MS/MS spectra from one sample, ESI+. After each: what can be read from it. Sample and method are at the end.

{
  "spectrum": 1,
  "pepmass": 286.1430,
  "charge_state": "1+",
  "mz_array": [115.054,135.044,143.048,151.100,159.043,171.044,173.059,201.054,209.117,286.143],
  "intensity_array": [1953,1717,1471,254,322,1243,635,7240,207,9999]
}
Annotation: C17H19NO3, seen as [M+H]+. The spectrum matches Piperine, C1CCCCN1C(=O)C=CC=Cc1ccc2c(c1)OCO2 (MSI level 2). Class: Alkaloids and derivatives. Eluted at 37 s.
Peak formulas, by exact mass: 286.143: precursor | 201.054: C12H9O3+ loss of C5H11N | 173.059: C11H9O2+ loss of C6H11NO | 171.044: C11H7O2+ loss of C6H13NO | 159.043: C10H7O2+ loss of C7H13NO | 143.048: C10H7O+ loss of C7H13NO2 | 135.044: C8H7O2+ loss of C9H13NO | 115.054: C9H7+ loss of C8H13NO3

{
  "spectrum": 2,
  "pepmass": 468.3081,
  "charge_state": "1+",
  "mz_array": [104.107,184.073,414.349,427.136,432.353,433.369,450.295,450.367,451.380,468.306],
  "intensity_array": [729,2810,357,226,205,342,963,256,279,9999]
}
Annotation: Lipid: LPC 14:0 (C22H46NO7P, [M+H]+). Eluted at 72 s.
Peak formulas, by exact mass: 468.306: precursor | 450.295: C22H45NO6P+ loss of H2O | 184.073: C5H15NO4P+ | 104.107: C5H14NO+

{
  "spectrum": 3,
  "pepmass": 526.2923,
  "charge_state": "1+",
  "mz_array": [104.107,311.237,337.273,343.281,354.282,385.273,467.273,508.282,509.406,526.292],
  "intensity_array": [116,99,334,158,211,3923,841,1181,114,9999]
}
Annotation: LPE 22:6, C27H44NO7P, [M+H]+; lysophosphatidylethanolamine by its class-specific fragments. Eluted at 75 s.
Peak formulas, by exact mass: 526.292: precursor | 508.282: C27H43NO6P+ loss of H2O | 385.273: C25H37O3+ loss of C2H8NO4P | 337.273: C21H37O3+ loss of C6H8NO4P

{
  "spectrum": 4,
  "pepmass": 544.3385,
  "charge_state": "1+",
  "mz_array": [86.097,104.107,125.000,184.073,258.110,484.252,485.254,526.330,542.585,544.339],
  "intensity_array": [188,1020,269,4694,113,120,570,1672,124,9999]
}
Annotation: lysophosphatidylcholine; LPC 20:4; C28H50NO7P; [M+H]+. Double-bond position and branching are not determined. Eluted at 79 s.
Peak formulas, by exact mass: 544.339: precursor | 526.330: C28H49NO6P+ loss of H2O | 184.073: C5H15NO4P+ | 125.000: C2H6O4P+ | 104.107: C5H14NO+ | 86.097: C5H12N+

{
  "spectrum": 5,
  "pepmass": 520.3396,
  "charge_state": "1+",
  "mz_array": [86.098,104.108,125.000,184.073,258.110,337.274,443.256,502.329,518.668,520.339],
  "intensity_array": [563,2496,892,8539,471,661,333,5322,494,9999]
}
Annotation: [M+H]+ of LPC 18:2, C26H50NO7P (rule-based lipid annotation). Eluted at 81 s.
Peak formulas, by exact mass: 520.339: precursor | 502.329: C26H49NO6P+ loss of H2O | 337.274: C21H37O3+ loss of C5H14NO4P | 258.110: C8H21NO6P+ | 184.073: C5H15NO4P+ | 125.000: C2H6O4P+ | 104.108: C5H14NO+

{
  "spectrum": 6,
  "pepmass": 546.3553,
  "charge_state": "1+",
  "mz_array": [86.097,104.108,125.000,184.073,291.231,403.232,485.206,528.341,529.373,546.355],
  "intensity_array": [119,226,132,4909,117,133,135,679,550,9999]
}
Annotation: [M+H]+ of LPC 20:3, C28H52NO7P (rule-based lipid annotation). Eluted at 87 s.
Peak formulas, by exact mass: 546.355: precursor | 528.341: C28H51NO6P+ loss of H2O | 184.073: C5H15NO4P+ | 104.108: C5H14NO+

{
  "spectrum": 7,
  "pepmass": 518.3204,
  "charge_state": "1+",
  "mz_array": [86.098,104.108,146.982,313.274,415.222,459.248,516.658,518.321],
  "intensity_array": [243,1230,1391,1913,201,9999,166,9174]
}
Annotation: [M+Na]+ of LPC 16:0, C24H50NO7P; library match, given at the level the spectrum supports. Belongs to lysophosphatidylcholine. Eluted at 93 s.
Peak formulas, by exact mass: 518.321: precursor | 459.248: C21H41NaO7P+ loss of C3H9N | 415.222: C19H37NaO6P+ loss of C5H13NO | 313.274: C19H37O3+ | 146.982: C2H5NaO4P+

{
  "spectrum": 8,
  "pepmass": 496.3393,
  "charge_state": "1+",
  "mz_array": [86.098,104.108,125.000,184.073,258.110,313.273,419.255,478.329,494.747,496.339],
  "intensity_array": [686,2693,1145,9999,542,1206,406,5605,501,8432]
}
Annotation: lysophosphatidylcholine; LPC 16:0; C24H50NO7P; [M+H]+. Eluted at 95 s.
Peak formulas, by exact mass: 496.339: precursor | 478.329: C24H49NO6P+ loss of H2O | 419.255: C21H40O6P+ loss of C3H11NO | 313.273: C19H37O3+ loss of C5H14NO4P | 258.110: C8H21NO6P+ | 184.073: C5H15NO4P+ | 125.000: C2H6O4P+ | 104.108: C5H14NO+

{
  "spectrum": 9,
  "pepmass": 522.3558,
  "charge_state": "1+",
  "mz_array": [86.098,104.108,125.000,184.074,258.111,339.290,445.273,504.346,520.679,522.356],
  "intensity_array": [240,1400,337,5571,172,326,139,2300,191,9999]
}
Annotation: lysophosphatidylcholine; LPC 18:1; C26H52NO7P; [M+H]+. Eluted at 114 s.
Peak formulas, by exact mass: 522.356: precursor | 504.346: C26H51NO6P+ loss of H2O | 339.290: C21H39O3+ loss of C5H14NO4P | 184.074: C5H15NO4P+ | 125.000: C2H6O4P+ | 104.108: C5H14NO+

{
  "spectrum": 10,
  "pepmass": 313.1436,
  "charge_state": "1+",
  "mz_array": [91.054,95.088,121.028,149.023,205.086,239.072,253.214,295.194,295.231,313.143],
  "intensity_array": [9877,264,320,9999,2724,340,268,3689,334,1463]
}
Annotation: Benzyl butyl phthalate, CCCCOC(=O)c1ccccc1C(=O)OCc1ccccc1 or a close isomer (C19H20O4, [M+H]+). Likely class: Benzene and substituted derivatives. Eluted at 131 s.
Chance of each structure for C19H20O4 [M+H]+: Benzyl butyl phthalate, CCCCOC(=O)c1ccccc1C(=O)OCc1ccccc1 92% | not listed 8%
Peak formulas, by exact mass: 313.143: precursor | 205.086: C12H13O3+ loss of C7H8O | 149.023: C8H5O3+ loss of C11H16O | 91.054: C7H7+

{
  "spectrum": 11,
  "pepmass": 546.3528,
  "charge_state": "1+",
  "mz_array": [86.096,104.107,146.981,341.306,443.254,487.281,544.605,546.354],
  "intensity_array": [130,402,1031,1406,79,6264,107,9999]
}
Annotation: Lipid LPC 18:0 (C26H54NO7P, [M+Na]+), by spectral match. (lysophosphatidylcholine). Eluted at 140 s.
Peak formulas, by exact mass: 546.354: precursor | 487.281: C23H45NaO7P+ loss of C3H9N | 443.254: C21H41NaO6P+ loss of C5H13NO | 341.306: C21H41O3+ | 146.981: C2H5NaO4P+ | 104.107: C5H14NO+

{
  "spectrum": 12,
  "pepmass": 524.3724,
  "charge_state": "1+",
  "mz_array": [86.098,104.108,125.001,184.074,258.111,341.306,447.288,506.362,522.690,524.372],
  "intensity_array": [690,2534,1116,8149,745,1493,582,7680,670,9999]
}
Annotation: lysophosphatidylcholine; LPC 18:0; C26H54NO7P; [M+H]+. Eluted at 146 s.
Peak formulas, by exact mass: 524.372: precursor | 506.362: C26H53NO6P+ loss of H2O | 447.288: C23H44O6P+ loss of C3H11NO | 341.306: C21H41O3+ loss of C5H14NO4P | 184.074: C5H15NO4P+ | 125.001: C2H6O4P+

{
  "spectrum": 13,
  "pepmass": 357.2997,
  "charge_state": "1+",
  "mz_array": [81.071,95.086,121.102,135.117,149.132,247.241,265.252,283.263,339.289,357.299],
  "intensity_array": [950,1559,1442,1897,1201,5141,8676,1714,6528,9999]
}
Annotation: MG 18:1, C21H40O4, [M+H]+ (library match). The chain is known only by its carbons and double bonds. Class: monoacylglycerol. Eluted at 178 s.
Peak formulas, by exact mass: 357.299: precursor | 339.289: C21H39O3+ loss of H2O | 283.263: C18H35O2+ loss of C3H6O2 | 265.252: C18H33O+ loss of C3H8O3 | 247.241: C18H31+ loss of C3H10O4 | 149.132: C11H17+ | 135.117: C10H15+ | 95.086: C7H11+ | 81.071: C6H9+

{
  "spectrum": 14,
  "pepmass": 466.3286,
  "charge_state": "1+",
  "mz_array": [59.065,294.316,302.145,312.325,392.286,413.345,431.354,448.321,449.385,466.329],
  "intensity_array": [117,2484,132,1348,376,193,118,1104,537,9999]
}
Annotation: C23H49NO6P+; most likely C23H48NO6P as [M+H]+. No structure assigned. Likely class: Glycerophospholipids. Eluted at 178 s.
Peak formulas, by exact mass: 466.329: precursor | 448.321: C23H47NO5P+ loss of H2O | 312.325: C20H42NO+ loss of C3H7O5P | 294.316: C20H40N+ loss of C3H9O6P

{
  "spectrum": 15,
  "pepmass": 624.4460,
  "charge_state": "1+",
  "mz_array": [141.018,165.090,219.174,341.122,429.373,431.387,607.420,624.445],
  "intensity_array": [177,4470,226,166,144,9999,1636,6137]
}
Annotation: C35H62NO8+; most likely C35H58O8 as [M+NH4]+. No structure assigned. Likely class: Prenol lipids. Eluted at 191 s.
Chance of each structure for C35H58O8 [M+NH4]+: Cc1c(C)c2c(c(C)c1OC1OC(C(=O)O)C(O)C(O)C1O)CCC(C)(CCCC(C)CCCC(C)CCCC(C)C)O2 (in silico) 23% | not listed 77%
Peak formulas, by exact mass: 624.445: precursor | 607.420: C35H59O8+ loss of NH3 | 431.387: C29H51O2+ loss of C6H11NO6 | 165.090: C10H13O2+

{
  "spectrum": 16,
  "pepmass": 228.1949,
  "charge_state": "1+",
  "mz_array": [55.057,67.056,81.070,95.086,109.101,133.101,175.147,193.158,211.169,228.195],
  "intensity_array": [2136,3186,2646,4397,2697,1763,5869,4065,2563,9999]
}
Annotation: The ion is C13H26NO2+. Likely class: Fatty Acyls. Eluted at 198 s.
Peak formulas, by exact mass: 228.195: precursor | 211.169: C13H23O2+ loss of NH3 | 193.158: C13H21O+ loss of H2O + NH3 | 175.147: C13H19+ loss of 2 H2O + NH3 | 133.101: C10H13+ loss of C3H13NO2 | 109.101: C8H13+ loss of C5H13NO2 | 95.086: C7H11+ loss of C6H15NO2 | 81.070: C6H9+ loss of C7H17NO2

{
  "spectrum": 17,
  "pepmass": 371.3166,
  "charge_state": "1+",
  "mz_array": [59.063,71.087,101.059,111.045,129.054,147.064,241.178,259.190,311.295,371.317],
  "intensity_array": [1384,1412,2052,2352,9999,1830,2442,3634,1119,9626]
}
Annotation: C22H43O4+; most likely C22H42O4 as [M+H]+. No structure assigned. Likely class: Fatty Acyls. Eluted at 222 s.
Chance of each structure for C22H42O4 [M+H]+: Di(2-ethylhexyl) adipate, CCCCC(CC)COC(=O)CCCCC(=O)OCC(CC)CCCC 30% | Dioctyl adipate, CCCCCCCCOC(=O)CCCCC(=O)OCCCCCCCC 12% | bis(6-methylheptyl) hexanedioate, CC(C)CCCCCOC(=O)CCCCC(=O)OCCCCCC(C)C 4% | not listed 54%
Peak formulas, by exact mass: 371.317: precursor | 311.295: C20H39O2+ loss of C2H4O2 | 259.190: C14H27O4+ loss of C8H16 | 241.178: C14H25O3+ loss of C8H18O | 129.054: C6H9O3+ | 111.045: C6H7O2+ | 101.059: C5H9O2+

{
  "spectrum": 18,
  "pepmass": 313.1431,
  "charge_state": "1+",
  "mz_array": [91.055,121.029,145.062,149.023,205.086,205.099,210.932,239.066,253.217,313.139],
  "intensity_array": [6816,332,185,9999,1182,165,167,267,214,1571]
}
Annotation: The ion is C19H21O4+. Likely class: Benzene and substituted derivatives. Eluted at 226 s.
Peak formulas, by exact mass: 205.086: C12H13O3+ loss of C7H8O | 149.023: C8H5O3+ loss of C11H16O | 91.055: C7H7+

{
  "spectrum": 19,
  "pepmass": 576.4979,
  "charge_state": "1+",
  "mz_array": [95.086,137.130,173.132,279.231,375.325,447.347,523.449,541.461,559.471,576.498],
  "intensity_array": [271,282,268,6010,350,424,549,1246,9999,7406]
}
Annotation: C36H66NO4+; most likely C36H62O4 as [M+NH4]+. No structure assigned. Likely class: Fatty Acyls. Eluted at 243 s.
Peak formulas, by exact mass: 576.498: precursor | 559.471: C36H63O4+ loss of NH3 | 541.461: C36H61O3+ loss of H2O + NH3 | 523.449: C36H59O2+ loss of 2 H2O + NH3 | 447.347: C28H47O4+ loss of C8H19N | 279.231: C18H31O2+

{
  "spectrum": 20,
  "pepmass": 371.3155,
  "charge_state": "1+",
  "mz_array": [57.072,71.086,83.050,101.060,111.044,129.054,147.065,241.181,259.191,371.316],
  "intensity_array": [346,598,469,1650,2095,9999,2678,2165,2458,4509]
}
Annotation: C22H43O4+; most likely C22H42O4 as [M+H]+. No structure assigned. Likely class: Fatty Acyls. Eluted at 249 s.
Chance of each structure for C22H42O4 [M+H]+: Di(2-ethylhexyl) adipate, CCCCC(CC)COC(=O)CCCCC(=O)OCC(CC)CCCC 30% | Dioctyl adipate, CCCCCCCCOC(=O)CCCCC(=O)OCCCCCCCC 12% | bis(6-methylheptyl) hexanedioate, CC(C)CCCCCOC(=O)CCCCC(=O)OCCCCCC(C)C 4% | not listed 54%
Peak formulas, by exact mass: 371.316: precursor | 259.191: C14H27O4+ loss of C8H16 | 241.181: C14H25O3+ loss of C8H18O | 147.065: C6H11O4+ | 129.054: C6H9O3+ | 111.044: C6H7O2+ | 101.060: C5H9O2+ | 83.050: C5H7O+ | 71.086: C5H11+

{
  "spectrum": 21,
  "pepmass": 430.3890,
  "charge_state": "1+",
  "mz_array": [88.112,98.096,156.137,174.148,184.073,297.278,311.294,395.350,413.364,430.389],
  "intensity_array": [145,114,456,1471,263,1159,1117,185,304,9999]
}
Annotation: The ion is C25H52NO4+. Likely class: Fatty Acyls. Eluted at 262 s.
Peak formulas, by exact mass: 430.389: precursor | 413.364: C25H49O4+ loss of NH3 | 395.350: C25H47O3+ loss of H2O + NH3 | 311.294: C20H39O2+ loss of C5H13NO2 | 297.278: C19H37O2+ loss of C6H15NO2 | 174.148: C9H20NO2+ | 156.137: C9H18NO+ | 98.096: C6H12N+ | 88.112: C5H14N+

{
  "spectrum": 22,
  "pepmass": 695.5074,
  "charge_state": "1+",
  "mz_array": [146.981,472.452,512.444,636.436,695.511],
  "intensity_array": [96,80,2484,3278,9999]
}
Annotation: C37H73N2NaO6P+; most likely C37H73N2O6P as [M+Na]+. No structure assigned. Likely class: Sphingolipids. Eluted at 274 s.
Peak formulas, by exact mass: 695.511: precursor | 636.436: C34H64NNaO6P+ loss of C3H9N

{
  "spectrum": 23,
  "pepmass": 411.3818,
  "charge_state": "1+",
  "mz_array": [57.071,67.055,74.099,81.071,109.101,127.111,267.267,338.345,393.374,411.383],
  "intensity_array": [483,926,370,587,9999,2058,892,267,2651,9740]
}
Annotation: The ion is C26H51O3+. Likely class: Fatty Acyls. Eluted at 276 s.
Peak formulas, by exact mass: 411.383: precursor | 393.374: C26H49O2+ loss of H2O | 267.267: C18H35O+ loss of C8H16O2 | 127.111: C8H15O+ | 109.101: C8H13+ | 81.071: C6H9+ | 67.055: C5H7+

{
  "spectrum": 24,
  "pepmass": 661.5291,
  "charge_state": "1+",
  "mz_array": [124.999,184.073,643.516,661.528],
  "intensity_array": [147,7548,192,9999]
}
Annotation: C36H74N2O6P+; most likely C36H73N2O6P as [M+H]+. No structure assigned. Likely class: Sphingolipids. Eluted at 284 s.
Peak formulas, by exact mass: 661.528: precursor | 184.073: C5H15NO4P+

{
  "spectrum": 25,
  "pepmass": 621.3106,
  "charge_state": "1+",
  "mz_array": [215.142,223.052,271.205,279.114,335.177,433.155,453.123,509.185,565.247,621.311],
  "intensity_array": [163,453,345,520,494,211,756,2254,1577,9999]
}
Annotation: C33H51O7P2+; most likely C33H50O7P2 as [M+H]+. No structure assigned. Likely class: Benzene and substituted derivatives. Eluted at 295 s.
Chance of each structure for C33H50O7P2 [M+H]+: CC(C)(C)c1ccc(OP2OCC3(CO2)COP(=O)(Oc2ccc(C(C)(C)C)cc2C(C)(C)C)OC3)c(C(C)(C)C)c1 30% | CC(C)(C)c1ccc(OP2(=O)OCC3(CO2)COP(=O)(c2ccc(C(C)(C)C)cc2C(C)(C)C)OC3)c(C(C)(C)C)c1 (in silico) 4% | not listed 66%
Peak formulas, by exact mass: 621.311: precursor | 565.247: C29H43O7P2+ loss of C4H8 | 509.185: C25H35O7P2+ loss of C8H16 | 453.123: C21H27O7P2+ loss of C12H24 | 433.155: C19H31O7P2+ loss of C14H20 | 279.114: C15H20O3P+ | 271.205: C19H27O+ | 223.052: C11H12O3P+ | 215.142: C15H19O+

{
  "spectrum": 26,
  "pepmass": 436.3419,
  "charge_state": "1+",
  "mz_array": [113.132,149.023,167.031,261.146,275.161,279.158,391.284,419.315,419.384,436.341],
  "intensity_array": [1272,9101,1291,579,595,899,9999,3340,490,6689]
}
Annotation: C26H46NO4+; most likely C26H42O4 as [M+NH4]+. No structure assigned. Likely class: Benzene and substituted derivatives. Eluted at 298 s.
Peak formulas, by exact mass: 436.341: precursor | 419.315: C26H43O4+ loss of NH3 | 391.284: C24H39O4+ loss of C2H7N | 279.158: C16H23O4+ loss of C10H23N | 149.023: C8H5O3+ | 113.132: C8H17+

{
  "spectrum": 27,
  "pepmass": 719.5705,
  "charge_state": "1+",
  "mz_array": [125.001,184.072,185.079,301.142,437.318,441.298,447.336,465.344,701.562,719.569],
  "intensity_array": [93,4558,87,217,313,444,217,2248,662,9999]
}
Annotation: C39H80N2O7P+; most likely C39H79N2O7P as [M+H]+. No structure assigned. Eluted at 298 s.
Peak formulas, by exact mass: 719.569: precursor | 701.562: C39H78N2O6P+ loss of H2O | 465.344: C23H50N2O5P+ | 447.336: C23H48N2O4P+ | 441.298: C21H46O7P+ | 184.072: C5H15NO4P+

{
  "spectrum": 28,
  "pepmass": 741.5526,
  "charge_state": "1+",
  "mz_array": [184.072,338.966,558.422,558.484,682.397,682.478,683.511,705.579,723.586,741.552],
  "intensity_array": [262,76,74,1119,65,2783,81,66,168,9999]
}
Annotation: C39H79N2NaO7P+; most likely C39H79N2O7P as [M+Na]+. No structure assigned. Likely class: Sphingolipids. Eluted at 299 s.
Peak formulas, by exact mass: 741.552: precursor | 682.478: C36H70NNaO7P+ loss of C3H9N

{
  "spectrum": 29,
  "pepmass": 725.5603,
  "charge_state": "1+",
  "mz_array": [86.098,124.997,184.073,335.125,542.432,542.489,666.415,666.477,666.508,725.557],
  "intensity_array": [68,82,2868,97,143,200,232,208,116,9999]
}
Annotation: [M+H]+ of SM 36:4;O2, C41H77N2O6P. Eluted at 304 s.
Peak formulas, by exact mass: 725.557: precursor | 542.432: C31H61NO4P+ loss of C10H17NO2 | 184.073: C5H15NO4P+

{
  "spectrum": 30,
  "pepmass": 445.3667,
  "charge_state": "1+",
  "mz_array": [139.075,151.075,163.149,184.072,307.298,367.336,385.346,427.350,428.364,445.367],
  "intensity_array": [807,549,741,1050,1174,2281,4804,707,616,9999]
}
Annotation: The ion is C29H49O3+. Eluted at 306 s.
Chance of each structure: CC(=O)OC1CC23OC2CCCC3(C)C2CCC3(C)C(C(C)CCCC(C)C)CCC3C12 as [M+H]+ 7% | CC(=O)OC1CC=C(C)C2CCC3(C)C(C(C)CCCC(C)C)CCC3C2CCC(=O)C1 as [M+H]+ 7% | CC(=O)OC1CC2C(=C3CCC(O)CC31C)CCC1(C)C(C(C)CCCC(C)C)CCC21 as [M+H]+ 6% | CC(=O)OC1CCCC23OC2CC2C4CCC(C(C)CCCC(C)C)C4(C)CCC2C13C as [M+H]+ 5% | 5alpha,6beta-dihydroxycholestan-3beta-yl acetate, CC(=O)OC1CCC2(C)C3CCC4(C)C(C(C)CCCC(C)C)CCC4C3CC(O)C2(O)C1 as [M+H-H2O]+ 4% | not listed 71%
Peak formulas, by exact mass: 445.367: precursor | 428.364: C29H48O2+• | 385.346: C27H45O+ loss of C2H4O2 | 367.336: C27H43+ loss of C2H6O3 | 307.298: C21H39O+ loss of C8H10O2 | 163.149: C12H19+ | 151.075: C9H11O2+ | 139.075: C8H11O2+

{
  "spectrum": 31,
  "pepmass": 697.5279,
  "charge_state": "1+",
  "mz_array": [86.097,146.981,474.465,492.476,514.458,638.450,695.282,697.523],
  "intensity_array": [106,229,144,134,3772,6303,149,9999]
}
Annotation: [M+Na]+ of SM 32:1;O2, C37H75N2O6P. Eluted at 309 s.
Peak formulas, by exact mass: 697.523: precursor | 638.450: C34H66NNaO6P+ loss of C3H9N

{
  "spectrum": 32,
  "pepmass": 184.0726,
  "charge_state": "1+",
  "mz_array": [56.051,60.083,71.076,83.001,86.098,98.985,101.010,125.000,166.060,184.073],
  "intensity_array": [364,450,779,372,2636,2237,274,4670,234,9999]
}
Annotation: Formula only (level 4): ion C5H15NO4P+; adduct uncertain. Eluted at 310 s.
Peak formulas, by exact mass: 184.073: precursor | 125.000: C2H6O4P+ loss of C3H9N | 98.985: H4O4P+ loss of C5H11N

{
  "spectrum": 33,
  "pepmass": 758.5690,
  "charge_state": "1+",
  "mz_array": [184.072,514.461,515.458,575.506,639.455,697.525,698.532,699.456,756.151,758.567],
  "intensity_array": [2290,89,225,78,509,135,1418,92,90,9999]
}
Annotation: PC 34:2, C42H80NO8P, [M+H]+; phosphatidylcholine by its class-specific fragments. Eluted at 311 s.
Peak formulas, by exact mass: 758.567: precursor | 515.458: C31H64O3P+ | 184.072: C5H15NO4P+

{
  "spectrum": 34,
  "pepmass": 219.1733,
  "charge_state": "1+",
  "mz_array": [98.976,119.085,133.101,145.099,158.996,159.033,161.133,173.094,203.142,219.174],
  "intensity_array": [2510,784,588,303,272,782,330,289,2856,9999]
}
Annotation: The ion is C15H23O+. Eluted at 318 s.
Chance of each structure for C15H24O2 [M+H-H2O]+: 3,5-Di-tert-butyl-4-hydroxybenzyl alcohol, CC(C)(C)c1cc(CO)cc(C(C)(C)C)c1O 30% | not listed 70%
Peak formulas, by exact mass: 219.174: precursor | 203.142: C14H19O+ loss of CH4 | 161.133: C12H17+ loss of C3H6O | 133.101: C10H13+ loss of C5H10O | 119.085: C9H11+ loss of C6H12O

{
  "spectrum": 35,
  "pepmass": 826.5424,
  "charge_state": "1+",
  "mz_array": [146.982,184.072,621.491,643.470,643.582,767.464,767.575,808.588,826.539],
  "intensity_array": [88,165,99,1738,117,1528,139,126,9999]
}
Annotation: C46H78NNaO8P+; most likely C46H78NO8P as [M+Na]+. No structure assigned. Likely class: Glycerophospholipids. Eluted at 330 s.
Peak formulas, by exact mass: 826.539: precursor | 767.464: C43H69NaO8P+ loss of C3H9N | 146.982: C2H5NaO4P+

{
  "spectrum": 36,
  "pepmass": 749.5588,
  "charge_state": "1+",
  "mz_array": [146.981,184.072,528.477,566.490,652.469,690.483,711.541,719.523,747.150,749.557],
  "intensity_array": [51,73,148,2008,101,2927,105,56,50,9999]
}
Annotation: C41H79N2NaO6P+; most likely C41H79N2O6P as [M+Na]+. No structure assigned. Likely class: Sphingolipids. Eluted at 334 s.
Peak formulas, by exact mass: 749.557: precursor | 690.483: C38H70NNaO6P+ loss of C3H9N

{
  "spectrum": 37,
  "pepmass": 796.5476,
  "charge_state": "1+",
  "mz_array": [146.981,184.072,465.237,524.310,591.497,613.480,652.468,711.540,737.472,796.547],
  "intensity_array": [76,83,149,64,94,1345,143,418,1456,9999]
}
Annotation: [M+Na]+ of PC 34:2;O, C42H80NO9P. Eluted at 334 s.
Peak formulas, by exact mass: 796.547: precursor | 737.472: C39H71NaO9P+ loss of C3H9N | 524.310: C26H48NNaO6P+ | 465.237: C23H39NaO6P+ | 146.981: C2H5NaO4P+

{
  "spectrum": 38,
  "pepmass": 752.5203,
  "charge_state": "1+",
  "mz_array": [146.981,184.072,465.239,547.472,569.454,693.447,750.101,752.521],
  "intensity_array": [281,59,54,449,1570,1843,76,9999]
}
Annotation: C40H76NNaO8P+; most likely C40H76NO8P as [M+Na]+. No structure assigned. Likely class: Glycerophospholipids. Eluted at 344 s.
Peak formulas, by exact mass: 752.521: precursor | 693.447: C37H67NaO8P+ loss of C3H9N | 146.981: C2H5NaO4P+

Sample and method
Source: Homo sapiens
Preparation in this study: Serum lipid extraction.
Study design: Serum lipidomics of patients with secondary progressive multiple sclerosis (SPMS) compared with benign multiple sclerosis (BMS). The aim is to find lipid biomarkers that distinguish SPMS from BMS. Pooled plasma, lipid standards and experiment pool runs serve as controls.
Sample metadata: material: serum; clinical group: benign multiple sclerosis; method: LC-QTOF positive mode
Data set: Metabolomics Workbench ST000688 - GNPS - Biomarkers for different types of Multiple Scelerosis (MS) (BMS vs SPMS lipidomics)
Tags: Metabolomics Workbench, ST000688, MS analysis
Accession: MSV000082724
